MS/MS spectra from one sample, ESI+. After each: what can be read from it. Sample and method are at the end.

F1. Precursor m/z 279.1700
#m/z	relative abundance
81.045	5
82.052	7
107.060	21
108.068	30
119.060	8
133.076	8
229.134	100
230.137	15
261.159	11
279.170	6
The ion is C15H23N2O3+. Observed at 4.1 min.
Peaks:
  81.045 C4H5N2+
  107.060 C6H7N2+
  119.060 C7H7N2+
  229.134 C14H17N2O+
  261.159 C15H21N2O2+
  279.170 C15H23N2O3+ (precursor)

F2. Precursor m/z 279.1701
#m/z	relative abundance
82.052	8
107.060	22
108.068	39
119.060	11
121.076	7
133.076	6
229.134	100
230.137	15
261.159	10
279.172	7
The ion is C15H23N2O3+. Observed at 4.1 min.
Peaks:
  107.060 C6H7N2+
  119.060 C7H7N2+
  229.134 C14H17N2O+
  261.159 C15H21N2O2+
  279.172 C15H23N2O3+ (precursor)

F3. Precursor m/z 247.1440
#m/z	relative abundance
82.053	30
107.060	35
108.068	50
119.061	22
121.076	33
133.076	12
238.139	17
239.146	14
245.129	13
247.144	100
Tentative composition C14H19N2O2+. Observed at 4.5 min.
Peaks:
  107.060 C6H7N2+
  119.061 C7H7N2+
  247.144 C14H19N2O2+ (precursor)

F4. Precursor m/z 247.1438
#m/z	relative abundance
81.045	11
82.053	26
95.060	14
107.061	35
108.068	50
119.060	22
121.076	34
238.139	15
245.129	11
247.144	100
Tentative composition C14H19N2O2+. Observed at 4.5 min.
Peaks:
  81.045 C4H5N2+
  95.060 C5H7N2+
  107.061 C6H7N2+
  119.060 C7H7N2+
  247.144 C14H19N2O2+ (precursor)

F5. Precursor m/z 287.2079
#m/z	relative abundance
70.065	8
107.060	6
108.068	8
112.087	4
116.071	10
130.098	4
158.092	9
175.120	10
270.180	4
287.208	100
Likely formula C13H26N4O3 ([M+H]+, ion C13H27N4O3+). Likely class: Carboxylic acids and derivatives. Observed at 4.5 min.
Peaks:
  70.065 C4H8N+
  107.060 C6H7N2+
  112.087 C5H10N3+
  116.071 C5H10NO2+
  130.098 C5H12N3O+
  158.092 C6H12N3O2+
  175.120 C6H15N4O2+
  270.180 C13H24N3O3+
  287.208 C13H27N4O3+ (precursor)

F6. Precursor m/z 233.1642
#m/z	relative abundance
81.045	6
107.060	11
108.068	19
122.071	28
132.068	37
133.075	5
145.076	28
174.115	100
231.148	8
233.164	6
Likely formula C14H20N2O ([M+H]+, ion C14H21N2O+). Observed at 4.6 min.
Peaks:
  81.045 C4H5N2+
  107.060 C6H7N2+
  233.164 C14H21N2O+ (precursor)

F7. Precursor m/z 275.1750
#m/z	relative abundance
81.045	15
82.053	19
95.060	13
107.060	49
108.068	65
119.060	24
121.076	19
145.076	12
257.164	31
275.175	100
Likely formula C16H22N2O2 ([M+H]+, ion C16H23N2O2+). Observed at 4.7 min.
Peaks:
  81.045 C4H5N2+
  95.060 C5H7N2+
  107.060 C6H7N2+
  119.060 C7H7N2+
  257.164 C16H21N2O+
  275.175 C16H23N2O2+ (precursor)

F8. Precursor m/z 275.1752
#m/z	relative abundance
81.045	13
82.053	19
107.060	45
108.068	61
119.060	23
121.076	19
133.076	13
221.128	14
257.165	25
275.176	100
Likely formula C16H22N2O2 ([M+H]+, ion C16H23N2O2+). Observed at 4.8 min.
Peaks:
  81.045 C4H5N2+
  107.060 C6H7N2+
  119.060 C7H7N2+
  221.128 C12H17N2O2+
  257.165 C16H21N2O+
  275.176 C16H23N2O2+ (precursor)

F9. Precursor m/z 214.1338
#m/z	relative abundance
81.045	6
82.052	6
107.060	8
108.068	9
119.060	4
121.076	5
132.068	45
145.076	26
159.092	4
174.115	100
Likely formula C13H15N3 ([M+H]+, ion C13H16N3+). Observed at 4.8 min.
Peaks:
  81.045 C4H5N2+
  107.060 C6H7N2+
  119.060 C7H7N2+

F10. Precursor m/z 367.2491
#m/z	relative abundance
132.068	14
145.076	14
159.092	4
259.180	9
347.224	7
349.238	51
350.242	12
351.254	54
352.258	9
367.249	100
Formula C22H30N4O ([M+H]+), rings plus double bonds: 10. No structure assigned. Observed at 5.1 min.
Peaks:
  259.180 C16H23N2O+
  349.238 C22H29N4+
  367.249 C22H31N4O+ (precursor)

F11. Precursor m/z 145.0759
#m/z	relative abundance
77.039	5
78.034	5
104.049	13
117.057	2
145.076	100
The ion is C9H9N2+. Observed at 5.2 min.
Peaks:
  77.039 C6H5+
  78.034 C5H4N+
  104.049 C7H6N+

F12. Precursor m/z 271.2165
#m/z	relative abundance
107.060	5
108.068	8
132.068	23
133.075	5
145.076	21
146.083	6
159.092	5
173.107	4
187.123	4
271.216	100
Likely formula C18H26N2 ([M+H]+, ion C18H27N2+). Observed at 5.5 min.
Peaks:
  107.060 C6H7N2+
  173.107 C11H13N2+
  187.123 C12H15N2+
  271.216 C18H27N2+ (precursor)

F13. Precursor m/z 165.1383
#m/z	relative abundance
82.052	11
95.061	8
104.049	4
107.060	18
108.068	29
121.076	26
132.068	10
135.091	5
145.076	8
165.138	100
Likely formula C10H16N2 ([M+H]+, ion C10H17N2+). Observed at 5.7 min.
Peaks:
  95.061 C5H7N2+
  107.060 C6H7N2+
  165.138 C10H17N2+ (precursor)

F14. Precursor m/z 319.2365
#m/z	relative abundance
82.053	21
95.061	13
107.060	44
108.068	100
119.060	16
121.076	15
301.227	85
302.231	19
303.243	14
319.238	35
Best formula C19H30N2O2 as [M+H]+; not identified further. Observed at 7.3 min.
Peaks:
  95.061 C5H7N2+
  107.060 C6H7N2+
  119.060 C7H7N2+
  301.227 C19H29N2O+
  319.238 C19H31N2O2+ (precursor)

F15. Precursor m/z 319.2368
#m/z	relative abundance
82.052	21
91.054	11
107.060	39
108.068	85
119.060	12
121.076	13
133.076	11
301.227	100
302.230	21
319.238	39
Formula C19H30N2O2 ([M+H]+), rings plus double bonds: 6. No structure assigned. Observed at 7.3 min.
Peaks:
  91.054 C7H7+
  107.060 C6H7N2+
  119.060 C7H7N2+
  301.227 C19H29N2O+
  319.238 C19H31N2O2+ (precursor)

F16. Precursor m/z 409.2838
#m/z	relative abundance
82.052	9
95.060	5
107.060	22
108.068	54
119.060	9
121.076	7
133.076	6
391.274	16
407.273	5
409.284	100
Formula only (level 4): C26H36N2O2, [M+H]+. Observed at 7.6 min.
Peaks:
  95.060 C5H7N2+
  107.060 C6H7N2+
  119.060 C7H7N2+
  391.274 C26H35N2O+
  409.284 C26H37N2O2+ (precursor)

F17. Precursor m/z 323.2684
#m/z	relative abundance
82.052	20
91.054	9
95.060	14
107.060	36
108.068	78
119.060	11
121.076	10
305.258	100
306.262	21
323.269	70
Tentative composition C19H35N2O2+. Observed at 7.7 min.
Peaks:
  91.054 C7H7+
  95.060 C5H7N2+
  107.060 C6H7N2+
  119.060 C7H7N2+
  305.258 C19H33N2O+
  323.269 C19H35N2O2+ (precursor)

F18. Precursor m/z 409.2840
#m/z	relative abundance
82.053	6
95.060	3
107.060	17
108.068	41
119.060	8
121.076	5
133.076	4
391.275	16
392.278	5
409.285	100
Formula only (level 4): C26H36N2O2, [M+H]+. Observed at 7.7 min.
Peaks:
  95.060 C5H7N2+
  107.060 C6H7N2+
  119.060 C7H7N2+
  391.275 C26H35N2O+
  409.285 C26H37N2O2+ (precursor)

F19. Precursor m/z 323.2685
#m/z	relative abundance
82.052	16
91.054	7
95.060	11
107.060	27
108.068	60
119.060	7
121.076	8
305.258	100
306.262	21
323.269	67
Tentative composition C19H35N2O2+. Observed at 7.7 min.
Peaks:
  91.054 C7H7+
  95.060 C5H7N2+
  107.060 C6H7N2+
  119.060 C7H7N2+
  305.258 C19H33N2O+
  323.269 C19H35N2O2+ (precursor)

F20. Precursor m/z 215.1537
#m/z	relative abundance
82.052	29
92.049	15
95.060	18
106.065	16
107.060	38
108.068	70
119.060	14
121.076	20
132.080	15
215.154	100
The ion is C14H19N2+. Observed at 7.7 min.
Peaks:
  92.049 C6H6N+
  95.060 C5H7N2+
  106.065 C7H8N+
  107.060 C6H7N2+
  119.060 C7H7N2+
  215.154 C14H19N2+ (precursor)

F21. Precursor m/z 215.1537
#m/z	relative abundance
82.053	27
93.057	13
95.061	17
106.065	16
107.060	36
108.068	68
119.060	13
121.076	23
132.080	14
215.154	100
The ion is C14H19N2+. Observed at 7.7 min.
Peaks:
  95.061 C5H7N2+
  106.065 C7H8N+
  107.060 C6H7N2+
  119.060 C7H7N2+
  215.154 C14H19N2+ (precursor)

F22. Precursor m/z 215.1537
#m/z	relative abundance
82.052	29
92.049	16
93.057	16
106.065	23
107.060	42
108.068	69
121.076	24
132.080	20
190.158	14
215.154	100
The ion is C14H19N2+. Observed at 7.8 min.
Peaks:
  92.049 C6H6N+
  106.065 C7H8N+
  107.060 C6H7N2+
  215.154 C14H19N2+ (precursor)

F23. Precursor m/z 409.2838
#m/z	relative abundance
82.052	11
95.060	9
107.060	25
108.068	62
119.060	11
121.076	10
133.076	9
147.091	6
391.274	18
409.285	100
Level 4: C26H36N2O2 | [M+H]+. Observed at 8.2 min.
Peaks:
  95.060 C5H7N2+
  107.060 C6H7N2+
  119.060 C7H7N2+
  391.274 C26H35N2O+
  409.285 C26H37N2O2+ (precursor)

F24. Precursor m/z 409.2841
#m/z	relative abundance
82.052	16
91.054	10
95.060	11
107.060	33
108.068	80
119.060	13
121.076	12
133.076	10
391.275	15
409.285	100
C26H37N2O2+ fits the precursor and fragments; [M+H]+ of C26H36N2O2. Structure not assigned. Observed at 8.3 min.
Peaks:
  91.054 C7H7+
  95.060 C5H7N2+
  107.060 C6H7N2+
  119.060 C7H7N2+
  391.275 C26H35N2O+
  409.285 C26H37N2O2+ (precursor)

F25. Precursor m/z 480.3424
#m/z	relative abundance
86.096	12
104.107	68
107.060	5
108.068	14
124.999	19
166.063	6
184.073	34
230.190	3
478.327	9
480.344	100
Likely formula C24H50NO6P ([M+H]+, ion C24H51NO6P+). Likely class: Glycerophospholipids. Observed at 9.0 min.
Peaks:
  86.096 C5H12N+
  104.107 C5H14NO+
  124.999 C2H6O4P+
  166.063 C5H13NO3P+
  184.073 C5H15NO4P+
  230.190 C16H24N+
  480.344 C24H51NO6P+ (precursor)

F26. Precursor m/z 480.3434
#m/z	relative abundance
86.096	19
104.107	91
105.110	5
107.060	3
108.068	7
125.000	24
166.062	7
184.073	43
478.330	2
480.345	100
The ion is C24H51NO6P+. Likely class: Glycerophospholipids. Observed at 9.0 min.
Peaks:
  86.096 C5H12N+
  104.107 C5H14NO+
  125.000 C2H6O4P+
  166.062 C5H13NO3P+
  184.073 C5H15NO4P+
  480.345 C24H51NO6P+ (precursor)

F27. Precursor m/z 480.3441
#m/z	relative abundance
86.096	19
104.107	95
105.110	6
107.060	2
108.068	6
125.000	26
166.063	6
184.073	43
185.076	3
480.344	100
The ion is C24H51NO6P+. Likely class: Glycerophospholipids. Observed at 9.2 min.
Peaks:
  86.096 C5H12N+
  104.107 C5H14NO+
  125.000 C2H6O4P+
  166.063 C5H13NO3P+
  184.073 C5H15NO4P+
  480.344 C24H51NO6P+ (precursor)

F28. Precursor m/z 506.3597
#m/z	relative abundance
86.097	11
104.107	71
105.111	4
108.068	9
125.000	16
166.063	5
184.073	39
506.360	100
[M+H]+ of LPC O-18:2, C26H52NO6P. Observed at 9.5 min.
Peaks:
  86.097 C5H12N+
  104.107 C5H14NO+
  125.000 C2H6O4P+
  166.063 C5H13NO3P+
  184.073 C5H15NO4P+
  506.360 C26H53NO6P+ (precursor)

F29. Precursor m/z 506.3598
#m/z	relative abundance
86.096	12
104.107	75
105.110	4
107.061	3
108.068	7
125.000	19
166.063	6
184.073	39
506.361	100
[M+H]+ of LPC O-18:2, C26H52NO6P. Observed at 9.6 min.
Peaks:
  86.096 C5H12N+
  104.107 C5H14NO+
  125.000 C2H6O4P+
  166.063 C5H13NO3P+
  184.073 C5H15NO4P+
  506.361 C26H53NO6P+ (precursor)

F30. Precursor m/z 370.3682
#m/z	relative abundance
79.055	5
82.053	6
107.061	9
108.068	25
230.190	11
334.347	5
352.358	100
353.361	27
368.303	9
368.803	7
Likely formula C23H47NO2 ([M+H]+, ion C23H48NO2+). Observed at 12.7 min.
Peaks:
  79.055 C6H7+
  334.347 C23H44N+
  352.358 C23H46NO+

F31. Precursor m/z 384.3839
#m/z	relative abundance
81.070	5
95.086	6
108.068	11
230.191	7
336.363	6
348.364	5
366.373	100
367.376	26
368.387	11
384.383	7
The ion is C24H50NO2+. Observed at 13.5 min.
Peaks:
  81.070 C6H9+
  95.086 C7H11+
  336.363 C23H46N+
  348.364 C24H46N+
  366.373 C24H48NO+
  384.383 C24H50NO2+ (precursor)

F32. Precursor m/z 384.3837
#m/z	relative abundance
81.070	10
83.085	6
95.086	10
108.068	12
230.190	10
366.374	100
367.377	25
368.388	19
Likely formula C24H49NO2 ([M+H]+, ion C24H50NO2+). Observed at 13.5 min.
Peaks:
  81.070 C6H9+
  83.085 C6H11+
  95.086 C7H11+
  366.374 C24H48NO+
Possible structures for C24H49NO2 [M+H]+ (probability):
  CCCCCCNC(=O)CCCCCCCCCCC(O)CCCCCC (in silico) 8%
  NAE 22:0, CCCCCCCCCCCCCCCCCCCCCC(=O)NCCO 6%
  4-[(Z)-17-aminoheptadec-8-enyl]heptane-2,6-diol, CC(O)CC(CCCCCCCC=CCCCCCCCCN)CC(C)O 3%
  other 83%

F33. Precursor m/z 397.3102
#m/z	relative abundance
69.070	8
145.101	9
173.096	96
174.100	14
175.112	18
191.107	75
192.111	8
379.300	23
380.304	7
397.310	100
Likely formula C27H40O2 ([M+H]+, ion C27H41O2+). Likely class: Steroids and steroid derivatives. Observed at 14.3 min.
Peaks:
  69.070 C5H9+
  145.101 C11H13+
  173.096 C12H13O+
  175.112 C12H15O+
  191.107 C12H15O2+
  379.300 C27H39O+
  397.310 C27H41O2+ (precursor)
Possible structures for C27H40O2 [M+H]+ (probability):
  CC(C)=CCCC(C)C1CCC2C3=C(CCC21C)C1(C)CCC(O)CC1=CC3=O (in silico) 13%
  other 87%

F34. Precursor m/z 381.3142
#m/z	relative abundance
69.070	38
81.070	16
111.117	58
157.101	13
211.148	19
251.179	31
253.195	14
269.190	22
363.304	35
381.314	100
The ion is C27H41O+. Likely class: Steroids and steroid derivatives. Observed at 15.3 min.
Peaks:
  69.070 C5H9+
  81.070 C6H9+
  111.117 C8H15+
  157.101 C12H13+
  211.148 C16H19+
  251.179 C19H23+
  253.195 C19H25+
  269.190 C19H25O+
  363.304 C27H39+
  381.314 C27H41O+ (precursor)

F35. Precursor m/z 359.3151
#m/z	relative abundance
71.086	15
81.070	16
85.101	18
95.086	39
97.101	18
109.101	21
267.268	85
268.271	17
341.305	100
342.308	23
Tentative: MG 18:0 (C21H42O4, [M+H]+). Compound class: monoacylglycerol. Observed at 15.5 min.
Peaks:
  71.086 C5H11+
  81.070 C6H9+
  85.101 C6H13+
  95.086 C7H11+
  97.101 C7H13+
  109.101 C8H13+
  267.268 C18H35O+
  341.305 C21H41O3+

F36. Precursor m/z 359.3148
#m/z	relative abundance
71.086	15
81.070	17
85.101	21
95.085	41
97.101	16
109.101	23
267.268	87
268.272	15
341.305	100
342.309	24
Tentative: MG 18:0 (C21H42O4, [M+H]+). Belongs to monoacylglycerol. Observed at 15.5 min.
Peaks:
  71.086 C5H11+
  81.070 C6H9+
  85.101 C6H13+
  95.085 C7H11+
  97.101 C7H13+
  109.101 C8H13+
  267.268 C18H35O+
  341.305 C21H41O3+

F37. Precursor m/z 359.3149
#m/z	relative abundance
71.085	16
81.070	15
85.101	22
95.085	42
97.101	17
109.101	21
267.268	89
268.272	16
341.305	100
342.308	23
C21H42O4, [M+H]+: MG 18:0 or an isomer (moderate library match). Branching and the place of the chain on the backbone are not determined. Class: monoacylglycerol. Observed at 15.5 min.
Peaks:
  71.085 C5H11+
  81.070 C6H9+
  85.101 C6H13+
  95.085 C7H11+
  97.101 C7H13+
  109.101 C8H13+
  267.268 C18H35O+
  341.305 C21H41O3+

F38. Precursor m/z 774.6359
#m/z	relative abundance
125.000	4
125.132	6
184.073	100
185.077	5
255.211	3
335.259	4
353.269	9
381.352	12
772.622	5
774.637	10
ether phosphatidylcholine; PC O-36:1; C44H88NO7P; [M+H]+. Observed at 18.0 min.
Peaks:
  125.132 C9H17+
  184.073 C5H15NO4P+
  353.269 C21H37O4+
  381.352 C28H45+
  774.637 C44H89NO7P+ (precursor)

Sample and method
Organism or sample type: Spongionella (sponge)
Setting: Solomon Islands
Method: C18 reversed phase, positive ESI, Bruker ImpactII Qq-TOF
Material: frozen sponge tissue
Extract: dichloromethane-methanol (1:1)
Title: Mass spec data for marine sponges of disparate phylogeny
